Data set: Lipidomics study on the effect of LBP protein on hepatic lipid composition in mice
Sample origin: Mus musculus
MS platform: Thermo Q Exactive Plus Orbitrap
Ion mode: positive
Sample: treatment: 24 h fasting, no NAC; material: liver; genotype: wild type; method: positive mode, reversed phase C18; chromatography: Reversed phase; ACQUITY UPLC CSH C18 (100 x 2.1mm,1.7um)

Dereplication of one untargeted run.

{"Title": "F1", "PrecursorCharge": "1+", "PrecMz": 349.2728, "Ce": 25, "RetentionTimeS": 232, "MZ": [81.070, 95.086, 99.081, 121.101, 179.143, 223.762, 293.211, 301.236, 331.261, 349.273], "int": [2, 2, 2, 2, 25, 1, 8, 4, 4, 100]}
The ion is C22H37O3+. Estimated probability 0.99.
Peak formulas, by exact mass: m/z 81.070 C6H9+; m/z 95.086 C7H11+; m/z 99.081 C6H11O+; m/z 121.101 C9H13+; m/z 179.143 C12H19O+; m/z 293.211 C18H29O3+ (loss of C4H8); m/z 349.273 C22H37O3+ precursor

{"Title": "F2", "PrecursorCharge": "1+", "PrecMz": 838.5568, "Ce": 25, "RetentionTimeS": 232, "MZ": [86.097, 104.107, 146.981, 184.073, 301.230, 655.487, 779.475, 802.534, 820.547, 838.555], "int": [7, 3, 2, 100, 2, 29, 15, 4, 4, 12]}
The ion is C46H81NO10P+. Likely class: Glycerophospholipids. Estimated probability 0.97.
Peak formulas, by exact mass: m/z 86.097 C5H12N+; m/z 184.073 C5H15NO4P+; m/z 655.487 C41H68O4P+; m/z 820.547 C46H79NO9P+ (loss of H2O); m/z 838.555 C46H81NO10P+ precursor

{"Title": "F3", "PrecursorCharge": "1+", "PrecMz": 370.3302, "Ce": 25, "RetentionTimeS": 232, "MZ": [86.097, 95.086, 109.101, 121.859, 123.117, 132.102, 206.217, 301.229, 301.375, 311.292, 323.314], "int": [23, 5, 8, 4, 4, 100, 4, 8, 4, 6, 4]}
Likely formula C22H43NO3 ([M+H]+, ion C22H44NO3+). Likely class: Carboxylic acids and derivatives. Estimated probability 0.95.
Peak formulas, by exact mass: m/z 86.097 C5H12N+; m/z 95.086 C7H11+; m/z 109.101 C8H13+; m/z 132.102 C6H14NO2+
Candidates for C22H43NO3 [M+H]+, with the chance of each: 0.30 Leu-C16:0, CCCCCCCCCCCCCCCC(=O)NC(CC(C)C)C(=O)O; 0.09 N-Palmitoyl isoleucine, CCCCCCCCCCCCCCCC(=O)NC(C(=O)O)C(C)CC; 0.61 something else

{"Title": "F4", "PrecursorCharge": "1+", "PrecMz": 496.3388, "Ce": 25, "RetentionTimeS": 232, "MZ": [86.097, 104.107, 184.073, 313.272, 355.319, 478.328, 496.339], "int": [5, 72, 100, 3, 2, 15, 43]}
lysophosphatidylcholine; LPC 16:0; C24H50NO7P; [M+H]+.
Peak formulas, by exact mass: m/z 86.097 C5H12N+; m/z 104.107 C5H14NO+; m/z 184.073 C5H15NO4P+; m/z 478.328 C24H49NO6P+ (loss of H2O); m/z 496.339 C24H51NO7P+ precursor

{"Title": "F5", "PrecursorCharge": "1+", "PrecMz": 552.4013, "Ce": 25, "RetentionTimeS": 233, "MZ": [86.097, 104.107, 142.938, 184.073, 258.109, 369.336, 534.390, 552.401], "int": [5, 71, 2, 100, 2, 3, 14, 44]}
[M+H]+ of LPC 20:0, C28H58NO7P (rule-based lipid annotation). The spectrum gives chain length, not branching or attachment site.
Peak formulas, by exact mass: m/z 86.097 C5H12N+; m/z 104.107 C5H14NO+; m/z 184.073 C5H15NO4P+; m/z 552.401 C28H59NO7P+ precursor

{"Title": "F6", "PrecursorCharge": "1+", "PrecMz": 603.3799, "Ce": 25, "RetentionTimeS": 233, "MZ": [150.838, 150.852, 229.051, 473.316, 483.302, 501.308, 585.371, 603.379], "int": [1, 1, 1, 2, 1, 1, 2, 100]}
Not annotated.

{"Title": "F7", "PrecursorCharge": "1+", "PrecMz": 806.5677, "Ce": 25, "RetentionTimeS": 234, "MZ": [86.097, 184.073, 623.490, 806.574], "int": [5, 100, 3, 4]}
Lipid: PC 38:6 (C46H80NO8P, [M+H]+). Sum composition; the individual chains are not resolved.
Peak formulas, by exact mass: m/z 86.097 C5H12N+; m/z 184.073 C5H15NO4P+; m/z 806.574 C46H81NO8P+ precursor

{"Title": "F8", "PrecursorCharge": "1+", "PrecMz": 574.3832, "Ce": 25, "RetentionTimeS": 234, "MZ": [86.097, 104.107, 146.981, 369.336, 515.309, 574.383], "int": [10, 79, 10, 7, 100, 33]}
Likely formula C28H58NO7P ([M+Na]+, ion C28H58NNaO7P+). Likely class: Glycerophospholipids. Estimated probability 0.98.
Peak formulas, by exact mass: m/z 86.097 C5H12N+; m/z 104.107 C5H14NO+; m/z 146.981 C2H5NaO4P+; m/z 369.336 C23H45O3+; m/z 515.309 C25H49NaO7P+ (loss of C3H9N); m/z 574.383 C28H58NNaO7P+ precursor

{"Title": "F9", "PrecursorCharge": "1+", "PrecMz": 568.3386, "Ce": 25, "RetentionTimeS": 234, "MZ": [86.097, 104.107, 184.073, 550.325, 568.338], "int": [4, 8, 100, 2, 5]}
LPC 22:6, C30H50NO7P, [M+H]+; lysophosphatidylcholine by its class-specific fragments.
Peak formulas, by exact mass: m/z 86.097 C5H12N+; m/z 104.107 C5H14NO+; m/z 184.073 C5H15NO4P+; m/z 568.338 C30H51NO7P+ precursor

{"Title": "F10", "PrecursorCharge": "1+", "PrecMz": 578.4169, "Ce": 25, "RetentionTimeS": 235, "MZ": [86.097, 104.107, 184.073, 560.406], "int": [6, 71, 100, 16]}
Level 3: LPC 22:1 | C30H60NO7P | [M+H]+.
Peak formulas, by exact mass: m/z 86.097 C5H12N+; m/z 104.107 C5H14NO+; m/z 184.073 C5H15NO4P+; m/z 560.406 C30H59NO6P+ (loss of H2O)

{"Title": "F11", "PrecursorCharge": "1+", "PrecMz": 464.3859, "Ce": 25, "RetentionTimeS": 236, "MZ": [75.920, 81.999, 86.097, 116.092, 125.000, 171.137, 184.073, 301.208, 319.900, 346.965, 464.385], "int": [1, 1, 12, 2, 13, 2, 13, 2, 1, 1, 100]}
The ion is C25H55NO4P+. Estimated probability 1.00.
Peak formulas, by exact mass: m/z 86.097 C5H12N+; m/z 125.000 C2H6O4P+; m/z 184.073 C5H15NO4P+; m/z 464.385 C25H55NO4P+ precursor

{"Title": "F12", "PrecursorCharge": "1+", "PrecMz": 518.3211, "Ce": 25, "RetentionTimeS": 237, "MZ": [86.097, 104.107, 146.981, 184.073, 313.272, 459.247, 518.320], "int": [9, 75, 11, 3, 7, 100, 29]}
[M+Na]+ of LPC 16:0, C24H50NO7P; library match, given at the level the spectrum supports. Branching and the place of the chain on the backbone are not determined.
Peak formulas, by exact mass: m/z 86.097 C5H12N+; m/z 104.107 C5H14NO+; m/z 146.981 C2H5NaO4P+; m/z 459.247 C21H41NaO7P+ (loss of C3H9N); m/z 518.320 C24H50NNaO7P+ precursor

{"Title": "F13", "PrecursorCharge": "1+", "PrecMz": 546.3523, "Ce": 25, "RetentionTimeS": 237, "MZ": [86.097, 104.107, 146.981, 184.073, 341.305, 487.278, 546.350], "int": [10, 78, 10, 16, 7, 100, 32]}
LPC 18:0, C26H54NO7P, [M+Na]+ (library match). Compound class: lysophosphatidylcholine.
Peak formulas, by exact mass: m/z 104.107 C5H14NO+; m/z 146.981 C2H5NaO4P+; m/z 341.305 C21H41O3+; m/z 546.350 C26H54NNaO7P+ precursor

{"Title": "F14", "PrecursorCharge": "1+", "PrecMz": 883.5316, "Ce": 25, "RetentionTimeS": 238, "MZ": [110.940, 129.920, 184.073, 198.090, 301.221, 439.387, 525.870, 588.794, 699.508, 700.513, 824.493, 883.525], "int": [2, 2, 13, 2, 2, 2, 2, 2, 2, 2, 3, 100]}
Unassigned.

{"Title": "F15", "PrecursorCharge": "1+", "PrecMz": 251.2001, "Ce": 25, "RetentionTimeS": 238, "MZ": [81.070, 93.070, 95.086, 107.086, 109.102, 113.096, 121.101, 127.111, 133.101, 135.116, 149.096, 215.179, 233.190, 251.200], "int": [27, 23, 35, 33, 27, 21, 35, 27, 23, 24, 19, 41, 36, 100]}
The ion is C16H27O2+. Estimated probability 1.00.
Peak formulas, by exact mass: m/z 81.070 C6H9+; m/z 93.070 C7H9+; m/z 95.086 C7H11+; m/z 107.086 C8H11+; m/z 109.102 C8H13+; m/z 113.096 C7H13O+; m/z 121.101 C9H13+; m/z 127.111 C8H15O+; m/z 133.101 C10H13+; m/z 135.116 C10H15+; m/z 149.096 C10H13O+; m/z 215.179 C16H23+ (loss of 2 H2O); m/z 233.190 C16H25O+ (loss of H2O); m/z 251.200 C16H27O2+ precursor

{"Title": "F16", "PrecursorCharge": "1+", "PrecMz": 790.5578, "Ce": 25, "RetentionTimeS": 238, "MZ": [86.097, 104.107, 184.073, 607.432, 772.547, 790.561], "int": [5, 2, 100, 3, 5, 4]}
Likely formula C42H80NO10P ([M+H]+, ion C42H81NO10P+). Estimated probability 0.93.
Peak formulas, by exact mass: m/z 86.097 C5H12N+; m/z 184.073 C5H15NO4P+; m/z 772.547 C42H79NO9P+ (loss of H2O); m/z 790.561 C42H81NO10P+ precursor

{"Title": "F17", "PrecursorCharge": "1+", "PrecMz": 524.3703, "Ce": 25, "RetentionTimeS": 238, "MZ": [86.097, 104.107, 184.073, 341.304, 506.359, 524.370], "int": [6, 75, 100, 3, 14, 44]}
Level 3: LPC 18:0 | C26H54NO7P | [M+H]+.
Peak formulas, by exact mass: m/z 86.097 C5H12N+; m/z 104.107 C5H14NO+; m/z 184.073 C5H15NO4P+; m/z 506.359 C26H53NO6P+ (loss of H2O); m/z 524.370 C26H55NO7P+ precursor

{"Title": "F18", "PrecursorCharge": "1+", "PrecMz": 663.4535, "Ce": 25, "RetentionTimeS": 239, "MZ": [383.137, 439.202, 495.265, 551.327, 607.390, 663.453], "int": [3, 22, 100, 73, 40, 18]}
Neutral formula C42H63O4P ([M+H]+); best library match Tris(2,4-di-tert-butylphenyl)phosphate, SMILES c1cc(OP(=O)(Oc2ccc(C(C)(C)C)cc2C(C)(C)C)Oc2ccc(C(C)(C)C)cc2C(C)(C)C)c(C(C)(C)C)cc1C(C)(C)C.
Peak formulas, by exact mass: m/z 439.202 C26H32O4P+; m/z 495.265 C30H40O4P+; m/z 551.327 C34H48O4P+; m/z 607.390 C38H56O4P+ (loss of C4H8); m/z 663.453 C42H64O4P+ precursor

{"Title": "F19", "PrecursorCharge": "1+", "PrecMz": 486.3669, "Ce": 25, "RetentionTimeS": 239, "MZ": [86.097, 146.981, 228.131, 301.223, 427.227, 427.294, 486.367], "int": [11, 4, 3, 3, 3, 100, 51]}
The ion is C25H54NNaO4P+. Another ion of the same compound would help confirm this. Estimated probability 0.98.
Peak formulas, by exact mass: m/z 86.097 C5H12N+; m/z 146.981 C2H5NaO4P+; m/z 427.294 C22H45NaO4P+ (loss of C3H9N); m/z 486.367 C25H54NNaO4P+ precursor

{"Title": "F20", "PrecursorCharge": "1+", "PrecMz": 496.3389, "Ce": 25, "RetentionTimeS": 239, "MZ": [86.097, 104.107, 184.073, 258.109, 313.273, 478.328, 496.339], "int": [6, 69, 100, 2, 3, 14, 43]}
LPC 16:0, C24H50NO7P, [M+H]+; lysophosphatidylcholine by its class-specific fragments.
Peak formulas, by exact mass: m/z 86.097 C5H12N+; m/z 104.107 C5H14NO+; m/z 184.073 C5H15NO4P+; m/z 478.328 C24H49NO6P+ (loss of H2O); m/z 496.339 C24H51NO7P+ precursor
